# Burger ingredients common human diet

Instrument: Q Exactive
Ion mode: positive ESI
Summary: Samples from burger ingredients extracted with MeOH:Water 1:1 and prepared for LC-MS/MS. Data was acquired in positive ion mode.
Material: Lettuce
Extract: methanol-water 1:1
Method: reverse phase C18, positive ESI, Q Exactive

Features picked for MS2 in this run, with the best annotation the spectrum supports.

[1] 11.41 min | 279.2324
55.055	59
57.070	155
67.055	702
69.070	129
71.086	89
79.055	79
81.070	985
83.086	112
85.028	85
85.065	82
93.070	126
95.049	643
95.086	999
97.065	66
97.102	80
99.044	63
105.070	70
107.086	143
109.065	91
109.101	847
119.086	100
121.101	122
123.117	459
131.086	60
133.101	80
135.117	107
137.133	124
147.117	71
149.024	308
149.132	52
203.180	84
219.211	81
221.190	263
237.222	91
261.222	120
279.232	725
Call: Ion formula C18H31O2+; adduct and structure open. Class: Fatty Acyls.
Assigned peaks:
- 55.055 C4H7+
- 57.070 C4H9+
- 67.055 C5H7+
- 69.070 C5H9+
- 71.086 C5H11+
- 79.055 C6H7+
- 81.070 C6H9+
- 83.086 C6H11+
- 85.028 C4H5O2+
- 85.065 C5H9O+
- 93.070 C7H9+
- 95.049 C6H7O+
- 95.086 C7H11+
- 97.065 C6H9O+
- 97.102 C7H13+
- 99.044 C5H7O2+
- 105.070 C8H9+
- 107.086 C8H11+
- 109.065 C7H9O+
- 109.101 C8H13+
- 119.086 C9H11+
- 123.117 C9H15+
- 131.086 C10H11+
- 133.101 C10H13+
- 135.117 C10H15+
- 137.133 C10H17+
- 147.117 C11H15+
- 149.132 C11H17+
- 203.180 C15H23+
- 219.211 C16H27+
- 221.190 C15H25O+
- 237.222 C16H29O+
- 261.222 C18H29O+
- 279.232 C18H31O2+ precursor

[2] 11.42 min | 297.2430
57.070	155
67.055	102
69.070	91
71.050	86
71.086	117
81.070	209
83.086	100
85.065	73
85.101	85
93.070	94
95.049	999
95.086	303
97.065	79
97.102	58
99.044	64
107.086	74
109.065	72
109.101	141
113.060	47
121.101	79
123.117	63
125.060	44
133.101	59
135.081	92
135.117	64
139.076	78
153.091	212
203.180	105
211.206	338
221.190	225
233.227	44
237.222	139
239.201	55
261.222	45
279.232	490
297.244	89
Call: Ion formula C18H33O3+; adduct and structure open.
Assigned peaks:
- 57.070 C4H9+
- 67.055 C5H7+
- 69.070 C5H9+
- 71.050 C4H7O+
- 71.086 C5H11+
- 81.070 C6H9+
- 83.086 C6H11+
- 85.065 C5H9O+
- 85.101 C6H13+
- 93.070 C7H9+
- 95.049 C6H7O+
- 95.086 C7H11+
- 97.065 C6H9O+
- 97.102 C7H13+
- 99.044 C5H7O2+
- 107.086 C8H11+
- 109.065 C7H9O+
- 109.101 C8H13+
- 113.060 C6H9O2+
- 123.117 C9H15+
- 125.060 C7H9O2+
- 133.101 C10H13+
- 135.081 C9H11O+
- 135.117 C10H15+
- 139.076 C8H11O2+
- 153.091 C9H13O2+
- 203.180 C15H23+
- 211.206 C14H27O+
- 221.190 C15H25O+
- 233.227 C17H29+
- 237.222 C16H29O+
- 239.201 C15H27O2+
- 261.222 C18H29O+
- 279.232 C18H31O2+
- 297.244 C18H33O3+ precursor

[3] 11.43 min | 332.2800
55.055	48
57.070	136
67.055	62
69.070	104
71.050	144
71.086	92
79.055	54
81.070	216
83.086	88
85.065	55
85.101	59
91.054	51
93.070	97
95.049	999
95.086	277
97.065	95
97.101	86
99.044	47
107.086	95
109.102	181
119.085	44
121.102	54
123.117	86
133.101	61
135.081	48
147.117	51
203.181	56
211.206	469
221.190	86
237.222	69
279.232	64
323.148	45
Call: Likely formula C18H34O4 ([M+NH4]+, ion C18H38NO4+).
Assigned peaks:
- 55.055 C4H7+
- 57.070 C4H9+
- 67.055 C5H7+
- 69.070 C5H9+
- 71.050 C4H7O+
- 71.086 C5H11+
- 79.055 C6H7+
- 81.070 C6H9+
- 83.086 C6H11+
- 85.065 C5H9O+
- 85.101 C6H13+
- 91.054 C7H7+
- 93.070 C7H9+
- 95.049 C6H7O+
- 95.086 C7H11+
- 97.065 C6H9O+
- 97.101 C7H13+
- 99.044 C5H7O2+
- 107.086 C8H11+
- 109.102 C8H13+
- 119.085 C9H11+
- 123.117 C9H15+
- 133.101 C10H13+
- 135.081 C9H11O+
- 147.117 C11H15+
- 211.206 C14H27O+
- 221.190 C15H25O+
- 237.222 C16H29O+
- 279.232 C18H31O2+

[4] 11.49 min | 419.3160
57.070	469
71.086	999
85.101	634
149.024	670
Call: Formula C26H42O4 ([M+H]+), rings plus double bonds: 6. No structure assigned.
Assigned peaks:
- 57.070 C4H9+
- 71.086 C5H11+
- 85.101 C6H13+
- 149.024 C8H5O3+

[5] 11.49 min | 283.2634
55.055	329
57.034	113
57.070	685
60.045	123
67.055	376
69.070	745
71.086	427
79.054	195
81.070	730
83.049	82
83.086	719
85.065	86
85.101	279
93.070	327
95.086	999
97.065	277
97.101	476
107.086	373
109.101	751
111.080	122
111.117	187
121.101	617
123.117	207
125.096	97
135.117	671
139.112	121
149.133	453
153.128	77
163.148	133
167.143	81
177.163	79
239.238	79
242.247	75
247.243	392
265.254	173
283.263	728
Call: Ion formula C18H35O2+; adduct and structure open.
Assigned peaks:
- 55.055 C4H7+
- 57.034 C3H5O+
- 57.070 C4H9+
- 67.055 C5H7+
- 69.070 C5H9+
- 71.086 C5H11+
- 79.054 C6H7+
- 81.070 C6H9+
- 83.049 C5H7O+
- 83.086 C6H11+
- 85.065 C5H9O+
- 85.101 C6H13+
- 93.070 C7H9+
- 95.086 C7H11+
- 97.065 C6H9O+
- 97.101 C7H13+
- 107.086 C8H11+
- 109.101 C8H13+
- 111.080 C7H11O+
- 111.117 C8H15+
- 123.117 C9H15+
- 125.096 C8H13O+
- 135.117 C10H15+
- 139.112 C9H15O+
- 149.133 C11H17+
- 153.128 C10H17O+
- 167.143 C11H19O+
- 239.238 C16H31O+
- 247.243 C18H31+
- 265.254 C18H33O+
- 283.263 C18H35O2+ precursor

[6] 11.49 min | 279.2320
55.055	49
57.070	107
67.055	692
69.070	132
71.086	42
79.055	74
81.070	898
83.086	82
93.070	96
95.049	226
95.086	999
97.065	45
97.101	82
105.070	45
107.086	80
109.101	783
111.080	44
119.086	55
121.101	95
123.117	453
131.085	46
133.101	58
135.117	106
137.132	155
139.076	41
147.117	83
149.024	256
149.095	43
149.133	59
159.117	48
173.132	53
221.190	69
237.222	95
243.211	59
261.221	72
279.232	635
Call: Ion formula C18H31O2+; adduct and structure open. Class: Fatty Acyls.
Assigned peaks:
- 55.055 C4H7+
- 57.070 C4H9+
- 67.055 C5H7+
- 69.070 C5H9+
- 71.086 C5H11+
- 79.055 C6H7+
- 81.070 C6H9+
- 83.086 C6H11+
- 93.070 C7H9+
- 95.049 C6H7O+
- 95.086 C7H11+
- 97.065 C6H9O+
- 97.101 C7H13+
- 105.070 C8H9+
- 107.086 C8H11+
- 109.101 C8H13+
- 111.080 C7H11O+
- 119.086 C9H11+
- 123.117 C9H15+
- 131.085 C10H11+
- 133.101 C10H13+
- 135.117 C10H15+
- 137.132 C10H17+
- 139.076 C8H11O2+
- 147.117 C11H15+
- 149.133 C11H17+
- 221.190 C15H25O+
- 237.222 C16H29O+
- 243.211 C18H27+
- 261.221 C18H29O+
- 279.232 C18H31O2+ precursor

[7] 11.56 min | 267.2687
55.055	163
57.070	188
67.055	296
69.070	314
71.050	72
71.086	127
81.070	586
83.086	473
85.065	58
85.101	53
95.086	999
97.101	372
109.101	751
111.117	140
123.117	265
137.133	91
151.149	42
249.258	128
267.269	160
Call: Ion formula C18H35O+; adduct and structure open. Class: Fatty Acyls.
Assigned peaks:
- 55.055 C4H7+
- 57.070 C4H9+
- 67.055 C5H7+
- 69.070 C5H9+
- 71.050 C4H7O+
- 71.086 C5H11+
- 81.070 C6H9+
- 83.086 C6H11+
- 85.065 C5H9O+
- 85.101 C6H13+
- 95.086 C7H11+
- 97.101 C7H13+
- 109.101 C8H13+
- 111.117 C8H15+
- 123.117 C9H15+
- 137.133 C10H17+
- 151.149 C11H19+
- 249.258 C18H33+
- 267.269 C18H35O+ precursor

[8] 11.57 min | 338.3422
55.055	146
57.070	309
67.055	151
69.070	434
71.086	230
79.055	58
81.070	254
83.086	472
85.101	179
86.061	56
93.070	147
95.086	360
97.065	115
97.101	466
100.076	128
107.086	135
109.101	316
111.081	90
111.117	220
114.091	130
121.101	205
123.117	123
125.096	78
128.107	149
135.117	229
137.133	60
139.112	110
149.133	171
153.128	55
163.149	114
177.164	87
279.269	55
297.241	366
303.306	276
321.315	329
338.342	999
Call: Lipid FA 22:1 amide (C22H43NO, [M+H]+), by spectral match. Belongs to fatty acid amide.
Assigned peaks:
- 55.055 C4H7+
- 57.070 C4H9+
- 67.055 C5H7+
- 69.070 C5H9+
- 71.086 C5H11+
- 81.070 C6H9+
- 83.086 C6H11+
- 85.101 C6H13+
- 86.061 C4H8NO+
- 93.070 C7H9+
- 95.086 C7H11+
- 97.065 C6H9O+
- 97.101 C7H13+
- 100.076 C5H10NO+
- 107.086 C8H11+
- 109.101 C8H13+
- 111.081 C7H11O+
- 111.117 C8H15+
- 114.091 C6H12NO+
- 123.117 C9H15+
- 125.096 C8H13O+
- 128.107 C7H14NO+
- 135.117 C10H15+
- 137.133 C10H17+
- 139.112 C9H15O+
- 149.133 C11H17+
- 163.149 C12H19+
- 177.164 C13H21+
- 303.306 C22H39+
- 321.315 C22H41O+
- 338.342 C22H44NO+ precursor

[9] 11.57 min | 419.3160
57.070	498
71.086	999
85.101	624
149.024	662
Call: Level 4: C26H42O4 | [M+H]+.
Assigned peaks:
- 57.070 C4H9+
- 71.086 C5H11+
- 85.101 C6H13+
- 149.024 C8H5O3+

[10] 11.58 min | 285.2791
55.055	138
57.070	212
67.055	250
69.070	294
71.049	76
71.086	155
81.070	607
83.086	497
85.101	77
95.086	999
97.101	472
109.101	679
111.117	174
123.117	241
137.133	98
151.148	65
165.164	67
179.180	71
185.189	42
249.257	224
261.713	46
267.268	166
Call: Ion formula C18H37O2+; adduct and structure open. Class: Fatty Acyls.
Assigned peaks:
- 55.055 C4H7+
- 57.070 C4H9+
- 67.055 C5H7+
- 69.070 C5H9+
- 71.049 C4H7O+
- 71.086 C5H11+
- 81.070 C6H9+
- 83.086 C6H11+
- 85.101 C6H13+
- 95.086 C7H11+
- 97.101 C7H13+
- 109.101 C8H13+
- 111.117 C8H15+
- 123.117 C9H15+
- 137.133 C10H17+
- 151.148 C11H19+
- 185.189 C12H25O+
- 249.257 C18H33+
- 267.268 C18H35O+

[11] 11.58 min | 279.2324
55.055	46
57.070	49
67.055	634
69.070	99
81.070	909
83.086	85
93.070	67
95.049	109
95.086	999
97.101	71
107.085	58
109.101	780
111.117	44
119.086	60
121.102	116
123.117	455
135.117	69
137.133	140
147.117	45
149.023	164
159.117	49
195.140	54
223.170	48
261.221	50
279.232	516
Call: Ion formula C18H31O2+; adduct and structure open. Class: Fatty Acyls.
Assigned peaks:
- 55.055 C4H7+
- 57.070 C4H9+
- 67.055 C5H7+
- 69.070 C5H9+
- 81.070 C6H9+
- 83.086 C6H11+
- 93.070 C7H9+
- 95.049 C6H7O+
- 95.086 C7H11+
- 97.101 C7H13+
- 107.085 C8H11+
- 109.101 C8H13+
- 111.117 C8H15+
- 119.086 C9H11+
- 123.117 C9H15+
- 135.117 C10H15+
- 137.133 C10H17+
- 147.117 C11H15+
- 223.170 C14H23O2+
- 261.221 C18H29O+
- 279.232 C18H31O2+ precursor

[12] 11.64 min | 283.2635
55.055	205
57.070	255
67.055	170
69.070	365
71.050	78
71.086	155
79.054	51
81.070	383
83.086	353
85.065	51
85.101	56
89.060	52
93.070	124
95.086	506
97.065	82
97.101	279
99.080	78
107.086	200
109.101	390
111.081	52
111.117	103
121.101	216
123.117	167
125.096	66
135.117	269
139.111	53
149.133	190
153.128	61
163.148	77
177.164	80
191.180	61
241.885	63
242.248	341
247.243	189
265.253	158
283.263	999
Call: Likely formula C18H34O2 ([M+H]+, ion C18H35O2+).
Assigned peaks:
- 55.055 C4H7+
- 57.070 C4H9+
- 67.055 C5H7+
- 69.070 C5H9+
- 71.050 C4H7O+
- 71.086 C5H11+
- 79.054 C6H7+
- 81.070 C6H9+
- 83.086 C6H11+
- 85.065 C5H9O+
- 85.101 C6H13+
- 93.070 C7H9+
- 95.086 C7H11+
- 97.065 C6H9O+
- 97.101 C7H13+
- 99.080 C6H11O+
- 107.086 C8H11+
- 109.101 C8H13+
- 111.081 C7H11O+
- 111.117 C8H15+
- 123.117 C9H15+
- 125.096 C8H13O+
- 135.117 C10H15+
- 149.133 C11H17+
- 153.128 C10H17O+
- 247.243 C18H31+
- 265.253 C18H33O+
- 283.263 C18H35O2+ precursor
